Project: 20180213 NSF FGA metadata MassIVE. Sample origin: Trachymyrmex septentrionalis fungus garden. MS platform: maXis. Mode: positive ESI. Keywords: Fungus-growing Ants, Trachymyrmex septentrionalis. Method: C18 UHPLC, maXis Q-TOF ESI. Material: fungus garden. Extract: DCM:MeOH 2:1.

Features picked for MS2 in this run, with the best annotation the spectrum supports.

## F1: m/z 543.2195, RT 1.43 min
strong (>30%): 283.1023
medium (5-30%): 131.0571 196.8435 216.1343 222.0224 233.1307 254.0070 261.1260 280.1007 280.1308 283.0269 284.1073 317.0844 [C12H14N4NaO5+] 327.1448 335.0970 363.9738 471.2361
weak (<5%): 283.1770
Interpretation: Ion formula C28H32N4NaO6+; adduct and structure open. Another ion of the same compound would help confirm this. Confidence 0.98.

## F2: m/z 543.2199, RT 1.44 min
strong (>30%): 283.1105
medium (5-30%): 229.1087 [C12H13N4O+] 243.0694 [C6H12N4NaO5+] 280.0909 283.1824 284.1013 284.1325 284.2578 289.9361 318.0812 333.0537 339.1139 402.9715 429.0187 470.2007 [C26H29N3NaO4+ (C2H3NO2 lost)]
Interpretation: Ion formula C28H32N4NaO6+; adduct and structure open. Another ion of the same compound would help confirm this. Confidence 0.98.

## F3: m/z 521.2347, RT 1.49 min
strong (>30%): 261.1239 [C14H17N2O3+]
medium (5-30%): 107.0518 136.0768 217.0682 233.1220 [C8H17N4O4+] 262.1278 263.0760 [C11H11N4O4+]
weak (<5%): 137.0684 155.0841 [C12H11+] 231.1300 236.1369 242.0863 262.9375 263.1058 265.1416 [C15H21O4+] 293.1457 294.1445 [C14H20N3O4+] 305.1718 326.1845 339.0352 340.2160 433.1058
Interpretation: Ion formula C28H33N4O6+; adduct and structure open. Likely class: Carboxylic acids and derivatives. Confidence 1.00.

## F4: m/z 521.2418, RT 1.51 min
strong (>30%): 136.0750 [C8H10NO+] 261.1235 [C14H17N2O3+]
medium (5-30%): 155.0804 [C7H11N2O2+] 261.1876 262.1266
weak (<5%): 107.0472 125.0746 129.0661 [C5H9N2O2+] 137.0769 169.0935 183.1148 205.1393 214.0999 233.1235 [C8H17N4O4+] 320.0565 323.1689 [C15H23N4O4+] 373.1705 442.1772 479.2132
Interpretation: Ion formula C28H33N4O6+; adduct and structure open. Likely class: Carboxylic acids and derivatives. Confidence 1.00.

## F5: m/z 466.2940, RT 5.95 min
strong (>30%): 238.2172 [C15H28NO+] 325.2716 [C20H37O3+] 326.2746 367.2571 [C18H40O5P+ (C4H5NO2 lost)]
medium (5-30%): 98.9885 147.9691 151.1543 153.1293 155.1617 158.1179 [C8H16NO2+] 190.1569 217.1624 251.2379 [C17H31O+] 256.2229 271.1953 277.0961 294.2839 321.2000 361.1413 368.2670 368.4131 419.2507
Interpretation: lysophosphatidylethanolamine; LPE 17:1; C22H44NO7P; [M+H]+.

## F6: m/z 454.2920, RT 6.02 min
strong (>30%): 313.2730 [C19H37O3+]
medium (5-30%): 95.0804 98.9786 109.1067 116.0695 [C5H10NO2+] 124.0164 [C2H7NO3P+] 158.0797 [C7H12NO3+] 166.0490 [C8H8NO3+] 173.0159 239.1236 239.2390 252.2747 280.2848 281.2714 282.2774 [C18H36NO+] 314.2814 314.3183 326.2734 327.0582 327.2782 380.3226 398.3074
Interpretation: Fragments are those of a lysophosphatidylethanolamine. Mass fits LPE 16:0, C21H44NO7P, as [M+H]+.

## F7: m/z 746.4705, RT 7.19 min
strong (>30%): 746.4639
medium (5-30%): 184.0742 633.3878 [C36H58O7P+] 634.3980 [C39H57NO4P+] 711.5251
weak (<5%): 133.0871 184.1232 255.1753 [C18H23O+] 382.2298 423.3662 430.3057 [C23H45NO4P+] 472.7683 475.2971 [C28H44O4P+] 558.3679 [C33H53NO4P+] 618.2538 632.9406 633.2144 663.1985 692.3702 712.4425 712.5063 716.4562
Interpretation: [M+H]+ of PC 34:8, C42H68NO8P (rule-based lipid annotation).

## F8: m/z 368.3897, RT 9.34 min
strong (>30%): 284.2952 [C18H38NO+ (C6H12 lost)] 368.3900 [C24H50NO+ precursor]
medium (5-30%): 130.1604 285.2997 312.3269 [C20H42NO+ (C4H8 lost)] 313.3338 366.3736
weak (<5%): 108.1413 126.1341 130.1242 131.1642 144.1431 157.1053 166.9855 172.1714 177.1529 199.9672 240.2377 256.2646 [C16H34NO+] 258.1315 260.0581 312.2896
Interpretation: Likely formula C24H49NO ([M+H]+, ion C24H50NO+). Likely class: Fatty Acyls. Confidence 0.97.

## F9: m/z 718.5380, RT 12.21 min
strong (>30%): 577.5186 [C37H69O4+]
medium (5-30%): 95.0883 124.9363 142.9463 167.9853 168.9816 205.2132 224.0380 237.2137 239.2363 [C16H31O+] 308.9585 414.9586 461.2059 563.5175 [C33H72O4P+] 575.4974 577.3075 578.5190 579.5275 601.5117 642.7632 685.4865 695.0300
Interpretation: PE 34:1, C39H76NO8P, [M+H]+; phosphatidylethanolamine by its class-specific fragments. Only the total of carbons and double bonds is known.
